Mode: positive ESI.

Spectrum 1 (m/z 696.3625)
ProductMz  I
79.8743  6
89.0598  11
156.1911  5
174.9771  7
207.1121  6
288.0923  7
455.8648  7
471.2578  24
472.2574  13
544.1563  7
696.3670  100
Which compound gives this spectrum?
Not annotated. RT = 136 s

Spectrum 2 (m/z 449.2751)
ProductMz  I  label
138.0528  8  C5H9NNaO2+
229.1557  2
237.1203  3
253.1523  16  C11H22N2NaO3+ (C10H16N2O2 lost)
350.2056  51  C16H29N3NaO4+ (C5H9NO lost)
449.2742  100  C21H38N4NaO5+ precursor
Annotation?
Likely formula C21H38N4O5 ([M+Na]+, ion C21H38N4NaO5+). RT = 138 s.
Structure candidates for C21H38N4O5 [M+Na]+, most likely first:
- CCC(C)C(NC(=O)C(N)C(C)C)C(=O)N1CCCC1C(=O)NC(C(=O)O)C(C)C (in silico), p=0.06
- CCC(C)C(N)C(=O)NC(C(=O)N1CCCC1C(=O)NC(C(=O)O)C(C)C)C(C)C (in silico), p=0.04
- CC(C)CC(NC(=O)C(N)C(C)C)C(=O)N1CCCC1C(=O)NC(C(=O)O)C(C)C, p=0.04
- none of these, p=0.86

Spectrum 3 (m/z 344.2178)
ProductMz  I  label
86.0601  4  C4H8NO+
86.0966  100  C5H12N+
114.1278  13  C7H16N+
118.0863  7  C5H12NO2+
129.1022  6  C6H13N2O+
142.1228  79  C8H16NO+
153.1387  7  C9H17N2+ (C7H13NO5 lost)
170.1176  7  C9H16NO2+ (C7H14N2O3 lost)
175.1080  6  C7H15N2O3+ (C9H15NO2 lost)
181.1334  6  C10H17N2O+ (C6H13NO4 lost)
185.1304  4
185.1650  55  C10H21N2O+ (C6H9NO4 lost)
199.1442  24  C10H19N2O2+ (C6H11NO3 lost)
199.1807  18  C11H23N2O+ (C5H7NO4 lost)
209.1288  9  C11H17N2O2+ (C5H13NO3 lost)
213.1600  20  C11H21N2O2+ (C5H9NO3 lost)
227.1393  21  C11H19N2O3+ (C5H11NO2 lost)
227.1743  8
231.1342  38  C10H19N2O4+ (C6H11NO lost)
231.1683  3
245.1865  4  C12H25N2O3+ (C4H5NO2 lost)
344.2184  50  C16H30N3O5+ precursor
Best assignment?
Ion formula probably C16H30N3O5+. RT = 138 s

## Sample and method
Source: Amycolatopsis
Mass spectrometer: Q-Exactive
Study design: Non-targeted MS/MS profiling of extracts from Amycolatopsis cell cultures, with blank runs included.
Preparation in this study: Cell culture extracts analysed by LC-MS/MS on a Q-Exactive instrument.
Material: cell culture extract
Method: Q-Exactive LC-MS/MS
Project: Amycolatopsis Extracts
Keywords: Amycolatopsis, LC-MS/MS, extracts
